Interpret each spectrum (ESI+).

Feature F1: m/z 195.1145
55.0548; 24 (C4H7+ loss of C4H13O3P) | 57.0704; 41 (C4H9+ loss of C4H11O3P) | 69.0705; 72 (C5H9+ loss of C3H11O3P) | 71.0859; 33 (C5H11+ loss of C3H9O3P)
83.0857; 36 (C6H11+ loss of C2H9O3P) | 93.0700; 26 (C7H9+ loss of CH11O3P) | 95.0496; 116 | 107.0854; 27 (C8H11+ loss of H9O3P)
121.0277; 22 | 121.0416; 44 | 121.1019; 18 | 123.0809; 19
125.0365; 160 (C3H10O3P+ loss of C5H10) | 135.0571; 31 | 135.1167; 22 | 136.0478; 21
137.0359; 44 (C4H10O3P+ loss of C4H10) | 138.0664; 43 | 139.0517; 126 (C4H12O3P+ loss of C4H8) | 149.0593; 31
149.0965; 24 | 151.0514; 23 (C5H12O3P+ loss of C3H8) | 153.0677; 52 (C5H14O3P+ loss of C3H6) | 167.0703; 120
167.0846; 22 (C6H16O3P+ loss of C2H4) | 177.1042; 42 | 180.0955; 22 | 195.1148; 1000 (precursor)
Best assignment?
Ion C8H20O3P+, likely [M+H]+ of C8H19O3P; structure open. Class: Organic phosphonic acids and derivatives. (p = 0.91). Retention time: 9.5 min.
Structure candidates for C8H19O3P [M+H]+, most likely first: Octylphosphonic acid, CCCCCCCCP(=O)(O)O: 11%; something else: 89%

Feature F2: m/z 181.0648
79.0548; 58 | 91.0548; 159 | 95.0494; 29 | 107.0495; 44
116.9724; 64 | 119.0491; 37 | 135.0439; 84 | 145.0284; 90
152.0618; 89 (C12H8+•) | 153.0699; 729 (C12H9+ loss of CO) | 163.0389; 37 | 181.0648; 1000 (precursor)
Which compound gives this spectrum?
Ion formula C13H9O+; adduct and structure open. (p = 0.99). Retention time: 9.5 min.
Structure candidates, most likely first: Fluorenone, O=C1c2ccccc2-c2ccccc21 as [M+H]+: 14%; 4-phenylbenzoic-acid, O=C(O)c1ccc(-c2ccccc2)cc1 as [M+H-H2O]+: 4%; 2-phenylbenzoic acid, O=C(O)c1ccccc1-c1ccccc1 as [M+H-H2O]+: 4%; Phenalen-1-one, O=C1C=Cc2cccc3cccc1c23 as [M+H]+: 3%; something else: 75%

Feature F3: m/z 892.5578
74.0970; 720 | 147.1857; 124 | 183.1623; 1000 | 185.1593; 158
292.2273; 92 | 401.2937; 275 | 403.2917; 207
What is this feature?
Not annotated. Retention time: 9.5 min.

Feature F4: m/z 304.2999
58.0658; 389 (C3H8N+) | 91.0547; 930 (C7H7+) | 212.2372; 375 (C14H30N+ loss of C7H8) | 223.2348; 52
304.2997; 1000 (precursor)
Annotation?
Benzododecinium, CCCCCCCCCCCC[N+](C)(C)Cc1ccccc1 or a close isomer (C21H38N, [M]+). Class: Benzene and substituted derivatives. (p = 0.97). Retention time: 9.5 min.
Structure candidates for C21H38N [M]+, most likely first: Benzododecinium, CCCCCCCCCCCC[N+](C)(C)Cc1ccccc1: 97%; something else: 3%

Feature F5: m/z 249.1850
69.0704; 98 (C5H9+ loss of C11H16O2) | 71.0496; 98 (C4H7O+ loss of C12H18O) | 95.0862; 72 (C7H11+ loss of C9H14O2) | 107.0858; 142 (C8H11+ loss of C8H14O2)
109.0649; 69 (C7H9O+ loss of C9H16O) | 109.1013; 81 (C8H13+ loss of C8H12O2) | 119.0859; 92 (C9H11+ loss of C7H14O2) | 121.1014; 345 (C9H13+ loss of C7H12O2)
123.1169; 73 (C9H15+ loss of C7H10O2) | 135.1166; 113 (C10H15+ loss of C6H10O2) | 145.1013; 75 (C11H13+ loss of C5H12O2) | 147.1162; 150
149.0945; 70 | 161.1317; 89 | 163.1119; 73 (C11H15O+ loss of C5H10O) | 163.1479; 90 (C12H19+ loss of C4H6O2)
175.0753; 68 | 179.1430; 231 (C12H19O+ loss of C4H6O) | 189.1270; 120 (C13H17O+ loss of C3H8O) | 189.1633; 70 (C14H21+ loss of C2H4O2)
203.1792; 115 (C15H23+ loss of CH2O2) | 213.1640; 83 (C16H21+ loss of 2 H2O) | 217.1211; 67 | 221.0932; 75
221.1323; 64 | 231.1367; 113 | 231.1751; 122 (C16H23O+ loss of H2O) | 249.1850; 1000 (precursor)
Annotation?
Ion formula C16H25O2+; adduct and structure open. (p = 1.00). Retention time: 9.5 min.

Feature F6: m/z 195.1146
55.0548; 51 (C4H7+ loss of C4H13O3P) | 57.0705; 32 (C4H9+ loss of C4H11O3P) | 69.0707; 76 (C5H9+ loss of C3H11O3P) | 71.0859; 52 (C5H11+ loss of C3H9O3P)
81.0702; 24 (C6H9+ loss of C2H11O3P) | 83.0859; 19 (C6H11+ loss of C2H9O3P) | 95.0496; 98 | 97.1016; 18 (C7H13+ loss of CH7O3P)
107.0856; 36 (C8H11+ loss of H9O3P) | 121.0417; 37 | 121.1013; 30 | 123.0800; 21
125.0365; 167 (C3H10O3P+ loss of C5H10) | 135.0571; 20 | 135.1169; 27 | 137.0356; 37 (C4H10O3P+ loss of C4H10)
138.0665; 23 | 139.0518; 141 (C4H12O3P+ loss of C4H8) | 149.0600; 28 | 149.0965; 28
151.0522; 28 (C5H12O3P+ loss of C3H8) | 153.0670; 50 (C5H14O3P+ loss of C3H6) | 165.0701; 29 | 167.0703; 70
167.0844; 20 (C6H16O3P+ loss of C2H4) | 177.1047; 36 | 180.0925; 26 | 195.1149; 1000 (precursor)
Annotation?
Ion C8H20O3P+, likely [M+H]+ of C8H19O3P; structure open. Class: Organic phosphonic acids and derivatives. (p = 0.91). Retention time: 9.6 min.
Structure candidates for C8H19O3P [M+H]+, most likely first: Octylphosphonic acid, CCCCCCCCP(=O)(O)O: 11%; something else: 89%

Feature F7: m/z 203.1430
69.0705; 606 (C5H9+ loss of C9H10O) | 81.0705; 137 (C6H9+ loss of C8H10O) | 93.0703; 94 (C7H9+ loss of C7H10O) | 95.0496; 304 (C6H7O+ loss of C8H12)
95.0860; 170 (C7H11+ loss of C7H8O) | 97.0652; 179 (C6H9O+ loss of C8H10) | 105.0702; 285 (C8H9+ loss of C6H10O) | 107.0859; 162 (C8H11+ loss of C6H8O)
109.0649; 63 (C7H9O+ loss of C7H10) | 119.0857; 347 (C9H11+ loss of C5H8O) | 121.1014; 91 (C9H13+ loss of C5H6O) | 129.0697; 61 (C10H9+ loss of C4H10O)
131.0858; 195 (C10H11+ loss of C4H8O) | 133.1014; 209 (C10H13+ loss of C4H6O) | 142.0781; 80 (C11H10+•) | 143.0856; 284 (C11H11+ loss of C3H8O)
145.1012; 245 (C11H13+ loss of C3H6O) | 147.0806; 107 (C10H11O+ loss of C4H8) | 147.1168; 77 (C11H15+ loss of C3H4O) | 156.0934; 77 (C12H12+•)
157.1013; 530 (C12H13+ loss of C2H6O) | 159.1168; 377 (C12H15+ loss of C2H4O) | 161.0963; 194 (C11H13O+ loss of C3H6) | 170.1089; 196 (C13H14+•)
173.1324; 100 (C13H17+ loss of CH2O) | 175.1482; 111 (C13H19+ loss of CO) | 185.1324; 311 (C14H17+ loss of H2O) | 203.1430; 1000 (precursor)
Annotation?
Ion formula C14H19O+; adduct and structure open. (p = 1.00). Retention time: 9.6 min.

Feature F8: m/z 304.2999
58.0658; 285 (C3H8N+) | 91.0547; 812 (C7H7+) | 212.2371; 363 (C14H30N+ loss of C7H8) | 304.2999; 1000 (precursor)
Best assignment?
Benzododecinium, CCCCCCCCCCCC[N+](C)(C)Cc1ccccc1 or a close isomer (C21H38N, [M]+). Class: Benzene and substituted derivatives. (p = 0.97). Retention time: 9.6 min.
Structure candidates for C21H38N [M]+, most likely first: Benzododecinium, CCCCCCCCCCCC[N+](C)(C)Cc1ccccc1: 97%; something else: 3%

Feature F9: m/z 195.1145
55.0548; 20 (C4H7+ loss of C4H13O3P) | 57.0705; 34 (C4H9+ loss of C4H11O3P) | 69.0705; 67 (C5H9+ loss of C3H11O3P) | 71.0862; 26 (C5H11+ loss of C3H9O3P)
75.0793; 18 | 81.0701; 18 (C6H9+ loss of C2H11O3P) | 83.0858; 18 (C6H11+ loss of C2H9O3P) | 89.0602; 23
95.0493; 83 | 95.0860; 25 (C7H11+ loss of CH9O3P) | 107.0860; 30 (C8H11+ loss of H9O3P) | 121.0412; 27
121.1014; 49 | 125.0366; 126 (C3H10O3P+ loss of C5H10) | 135.0571; 27 | 137.0360; 30 (C4H10O3P+ loss of C4H10)
138.0664; 25 | 139.0406; 23 | 139.0518; 108 (C4H12O3P+ loss of C4H8) | 149.0596; 30
149.0961; 48 | 153.0678; 51 (C5H14O3P+ loss of C3H6) | 165.0692; 19 | 167.0702; 71
167.0847; 21 | 177.1047; 34 | 177.1650; 17 | 195.1149; 1000 (precursor)
What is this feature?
Ion C8H20O3P+, likely [M+H]+ of C8H19O3P; structure open. Class: Organic phosphonic acids and derivatives. (p = 0.91). Retention time: 9.7 min.
Structure candidates for C8H19O3P [M+H]+, most likely first: Octylphosphonic acid, CCCCCCCCP(=O)(O)O: 11%; something else: 89%

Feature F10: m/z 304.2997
58.0658; 312 (C3H8N+) | 80.0501; 40 (C5H6N+) | 91.0547; 885 (C7H7+) | 212.2372; 363 (C14H30N+ loss of C7H8)
223.7533; 42 | 304.2996; 1000 (precursor)
Identity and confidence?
Benzododecinium, CCCCCCCCCCCC[N+](C)(C)Cc1ccccc1 or a close isomer (C21H38N, [M]+). (p = 0.97). Retention time: 9.7 min.
Structure candidates for C21H38N [M]+, most likely first: Benzododecinium, CCCCCCCCCCCC[N+](C)(C)Cc1ccccc1: 97%; something else: 3%

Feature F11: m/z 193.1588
55.0549; 43 (C4H7+ loss of C9H14O) | 57.0705; 103 (C4H9+ loss of C9H12O) | 59.0498; 58 (C3H7O+ loss of C10H14) | 63.0148; 41
67.0546; 133 (C5H7+ loss of C8H14O) | 68.9221; 40 | 69.0703; 138 (C5H9+ loss of C8H12O) | 81.0701; 102 (C6H9+ loss of C7H12O)
83.0859; 54 (C6H11+ loss of C7H10O) | 91.0550; 52 (C7H7+ loss of C6H14O) | 93.0703; 105 (C7H9+ loss of C6H12O) | 93.9766; 50
95.0858; 251 (C7H11+ loss of C6H10O) | 105.0699; 78 (C8H9+ loss of C5H12O) | 107.0860; 249 (C8H11+ loss of C5H10O) | 109.0647; 64 (C7H9O+ loss of C6H12)
109.1013; 448 (C8H13+ loss of C5H8O) | 119.0855; 202 (C9H11+ loss of C4H10O) | 121.1008; 57 (C9H13+ loss of C4H8O) | 123.0805; 98 (C8H11O+ loss of C5H10)
123.1168; 59 (C9H15+ loss of C4H6O) | 133.1011; 120 (C10H13+ loss of C3H8O) | 135.1167; 77 (C10H15+ loss of C3H6O) | 137.0961; 931 (C9H13O+ loss of C4H8)
137.1329; 60 (C10H17+ loss of C3H4O) | 147.1168; 86 (C11H15+ loss of C2H6O) | 175.1475; 118 | 193.1588; 1000 (precursor)
Identity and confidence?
Ion C13H21O+, likely [M+H]+ of C13H20O; structure open. (p = 0.79). Retention time: 9.7 min.
Structure candidates for C13H20O [M+H]+, most likely first: beta-ionone, CC(=O)C=CC1=C(C)CCCC1(C)C: 29%; 2-methyl-3-(2,6,6-trimethylcyclohex-2-en-1-yl)prop-2-enal, CC(C=O)=CC1C(C)=CCCC1(C)C: 4%; 3a,6-dimethyl-6a-propan-2-yl-3,4-dihydro-1H-pentalen-2-one, CC1=CCC2(C)CC(=O)CC12C(C)C: 4%; CC(C)=C1CCC2(C)CC(=O)CC12C: 3%; something else: 60%

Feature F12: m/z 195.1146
55.0549; 35 (C4H7+ loss of C4H13O3P) | 57.0705; 55 (C4H9+ loss of C4H11O3P) | 67.0548; 28 (C5H7+ loss of C3H13O3P) | 69.0706; 116 (C5H9+ loss of C3H11O3P)
71.0862; 32 (C5H11+ loss of C3H9O3P) | 81.0701; 34 (C6H9+ loss of C2H11O3P) | 83.0861; 48 (C6H11+ loss of C2H9O3P) | 93.0698; 34 (C7H9+ loss of CH11O3P)
95.0495; 64 | 95.0857; 46 (C7H11+ loss of CH9O3P) | 97.1021; 32 (C7H13+ loss of CH7O3P) | 107.0855; 43 (C8H11+ loss of H9O3P)
121.0419; 36 | 121.1016; 32 | 123.0204; 23 (C3H8O3P+ loss of C5H12) | 125.0363; 129 (C3H10O3P+ loss of C5H10)
135.1170; 41 | 137.0360; 55 (C4H10O3P+ loss of C4H10) | 138.0665; 33 | 139.0519; 119 (C4H12O3P+ loss of C4H8)
149.0964; 35 | 149.1330; 23 | 153.0677; 70 (C5H14O3P+ loss of C3H6) | 167.0700; 55
167.0849; 28 | 177.1043; 30 | 177.1638; 36 | 195.1148; 1000 (precursor)
Annotation?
Ion C8H20O3P+, likely [M+H]+ of C8H19O3P; structure open. Class: Organic phosphonic acids and derivatives. (p = 0.94). Retention time: 9.8 min.
Structure candidates for C8H19O3P [M+H]+, most likely first: Octylphosphonic acid, CCCCCCCCP(=O)(O)O: 26%; something else: 74%

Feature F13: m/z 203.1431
69.0705; 181 (C5H9+ loss of C9H10O) | 81.0703; 78 (C6H9+ loss of C8H10O) | 93.0702; 52 (C7H9+ loss of C7H10O) | 95.0493; 99 (C6H7O+ loss of C8H12)
95.0857; 68 (C7H11+ loss of C7H8O) | 97.0650; 61 (C6H9O+ loss of C8H10) | 105.0701; 162 (C8H9+ loss of C6H10O) | 107.0855; 107 (C8H11+ loss of C6H8O)
109.0649; 114 (C7H9O+ loss of C7H10) | 109.1011; 44 (C8H13+ loss of C6H6O) | 119.0858; 218 (C9H11+ loss of C5H8O) | 121.1010; 55 (C9H13+ loss of C5H6O)
131.0855; 88 (C10H11+ loss of C4H8O) | 133.0648; 56 (C9H9O+ loss of C5H10) | 133.1013; 147 (C10H13+ loss of C4H6O) | 142.0777; 58 (C11H10+•)
143.0854; 148 (C11H11+ loss of C3H8O) | 145.1013; 91 (C11H13+ loss of C3H6O) | 147.0802; 63 (C10H11O+ loss of C4H8) | 147.1167; 106 (C11H15+ loss of C3H4O)
157.1016; 264 (C12H13+ loss of C2H6O) | 159.1169; 222 (C12H15+ loss of C2H4O) | 161.0960; 109 (C11H13O+ loss of C3H6) | 161.1321; 61 (C12H17+ loss of C2H2O)
170.1089; 91 (C13H14+•) | 175.1478; 69 (C13H19+ loss of CO) | 185.1323; 202 (C14H17+ loss of H2O) | 203.1429; 1000 (precursor)
Which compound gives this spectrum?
Ion formula C14H19O+; adduct and structure open. (p = 1.00). Retention time: 9.8 min.

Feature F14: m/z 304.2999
58.0659; 260 (C3H8N+) | 80.0499; 46 (C5H6N+) | 91.0547; 738 (C7H7+) | 212.2369; 307 (C14H30N+ loss of C7H8)
304.2997; 1000 (precursor)
What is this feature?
Benzododecinium, CCCCCCCCCCCC[N+](C)(C)Cc1ccccc1 or a close isomer (C21H38N, [M]+). (p = 0.96). Retention time: 9.8 min.
Structure candidates for C21H38N [M]+, most likely first: Benzododecinium, CCCCCCCCCCCC[N+](C)(C)Cc1ccccc1: 96%; something else: 4%

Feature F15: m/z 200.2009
55.9350; 51 | 57.0706; 116 (C4H9+ loss of C8H17NO) | 69.0706; 25 (C5H9+ loss of C7H17NO) | 71.0860; 46 (C5H11+ loss of C7H15NO)
74.0605; 49 (C3H8NO+ loss of C9H18) | 74.0969; 92 (C4H12N+ loss of C8H14O) | 75.1002; 36 | 85.1013; 21 (C6H13+ loss of C6H13NO)
88.0762; 109 (C4H10NO+ loss of C8H16) | 100.0761; 35 (C5H10NO+ loss of C7H16) | 102.0918; 85 (C5H12NO+ loss of C7H14) | 107.9516; 25
116.1076; 32 (C6H14NO+ loss of C6H12) | 128.9509; 116 | 130.1227; 29 (C7H16NO+ loss of C5H10) | 135.9459; 30
146.9613; 72 | 153.9559; 25 | 154.0105; 30 | 158.9610; 40
176.9717; 18 | 177.9563; 18 | 200.2010; 1000 (precursor)
Best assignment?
Ion C12H26NO+, likely [M+H]+ of C12H25NO; structure open. (p = 0.93). Retention time: 9.9 min.

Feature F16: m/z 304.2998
58.0659; 276 (C3H8N+) | 80.0500; 64 (C5H6N+) | 91.0548; 780 (C7H7+) | 212.2370; 321 (C14H30N+ loss of C7H8)
221.9787; 52 | 263.9395; 34 | 286.2172; 33 | 304.3000; 1000 (precursor)
Which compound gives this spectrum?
Benzododecinium, CCCCCCCCCCCC[N+](C)(C)Cc1ccccc1 or a close isomer (C21H38N, [M]+). Class: Benzene and substituted derivatives. (p = 0.96). Retention time: 9.9 min.
Structure candidates for C21H38N [M]+, most likely first: Benzododecinium, CCCCCCCCCCCC[N+](C)(C)Cc1ccccc1: 96%; something else: 4%

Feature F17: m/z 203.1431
69.0704; 154 (C5H9+ loss of C9H10O) | 69.9865; 39 | 81.0705; 71 (C6H9+ loss of C8H10O) | 95.0492; 96 (C6H7O+ loss of C8H12)
95.0856; 104 (C7H11+ loss of C7H8O) | 97.0652; 54 (C6H9O+ loss of C8H10) | 105.0699; 152 (C8H9+ loss of C6H10O) | 107.0851; 54 (C8H11+ loss of C6H8O)
117.0698; 47 (C9H9+ loss of C5H10O) | 119.0856; 198 (C9H11+ loss of C5H8O) | 121.1012; 62 (C9H13+ loss of C5H6O) | 129.9793; 47
131.0851; 73 (C10H11+ loss of C4H8O) | 133.1012; 127 (C10H13+ loss of C4H6O) | 142.0789; 51 (C11H10+•) | 143.0860; 108 (C11H11+ loss of C3H8O)
145.1009; 115 (C11H13+ loss of C3H6O) | 147.0803; 95 (C10H11O+ loss of C4H8) | 147.1168; 136 (C11H15+ loss of C3H4O) | 157.1016; 236 (C12H13+ loss of C2H6O)
159.1166; 157 (C12H15+ loss of C2H4O) | 161.0960; 133 (C11H13O+ loss of C3H6) | 161.1324; 56 (C12H17+ loss of C2H2O) | 170.1085; 54
173.1313; 49 | 175.1109; 67 | 185.1325; 193 (C14H17+ loss of H2O) | 203.1432; 1000 (precursor)
Identity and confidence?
Ion formula C14H19O+; adduct and structure open. (p = 1.00). Retention time: 10.0 min.

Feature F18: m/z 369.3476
57.0705; 130 (C4H9+) | 74.0971; 1000 (C4H12N+) | 303.3390; 70
Which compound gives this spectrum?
Ion formula C22H45N2O2+; adduct and structure open. (p = 0.96). Retention time: 10.0 min.

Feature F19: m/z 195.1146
55.0550; 45 (C4H7+ loss of C4H13O3P) | 57.0705; 79 (C4H9+ loss of C4H11O3P) | 69.0705; 96 (C5H9+ loss of C3H11O3P) | 71.0862; 35 (C5H11+ loss of C3H9O3P)
81.0706; 37 (C6H9+ loss of C2H11O3P) | 83.0859; 54 (C6H11+ loss of C2H9O3P) | 89.0604; 83 | 93.0701; 49 (C7H9+ loss of CH11O3P)
95.0497; 39 | 95.0858; 67 (C7H11+ loss of CH9O3P) | 107.0857; 74 (C8H11+ loss of H9O3P) | 121.0412; 46
121.1015; 65 | 125.0365; 153 (C3H10O3P+ loss of C5H10) | 135.1167; 39 | 137.0368; 31 (C4H10O3P+ loss of C4H10)
138.0662; 26 | 139.0522; 111 (C4H12O3P+ loss of C4H8) | 149.0963; 41 | 149.1328; 34
153.0677; 53 (C5H14O3P+ loss of C3H6) | 163.0744; 24 | 167.0703; 29 | 177.1043; 32
177.1278; 25 | 177.1633; 96 | 192.2124; 27 | 195.1149; 1000 (precursor)
Annotation?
Ion C8H20O3P+, likely [M+H]+ of C8H19O3P; structure open. Class: Organic phosphonic acids and derivatives. (p = 0.94). Retention time: 10.1 min.
Structure candidates for C8H19O3P [M+H]+, most likely first: Octylphosphonic acid, CCCCCCCCP(=O)(O)O: 26%; something else: 74%

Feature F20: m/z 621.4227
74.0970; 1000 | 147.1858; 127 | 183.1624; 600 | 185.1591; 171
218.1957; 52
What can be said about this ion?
No annotation. Retention time: 10.2 min.

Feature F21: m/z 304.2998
57.0705; 43 (C4H9+) | 58.0659; 111 (C3H8N+) | 71.0860; 24 (C5H11+) | 80.0500; 291 (C5H6N+)
85.1019; 16 (C6H13+) | 91.0547; 259 (C7H7+) | 212.2373; 113 (C14H30N+ loss of C7H8) | 218.9306; 57
304.2998; 1000 (precursor)
Annotation?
Ion formula C21H38N+; adduct and structure open. (p = 1.00). Retention time: 10.4 min.

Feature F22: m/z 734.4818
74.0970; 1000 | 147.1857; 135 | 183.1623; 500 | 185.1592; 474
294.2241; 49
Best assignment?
Unassigned. Retention time: 10.5 min.

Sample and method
Source given for the study: environmental samples
MS platform: Q Exactive
Setting: CTD cast seawater
Material: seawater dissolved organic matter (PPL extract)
Method: LC-MS/MS positive mode, Q Exactive
Data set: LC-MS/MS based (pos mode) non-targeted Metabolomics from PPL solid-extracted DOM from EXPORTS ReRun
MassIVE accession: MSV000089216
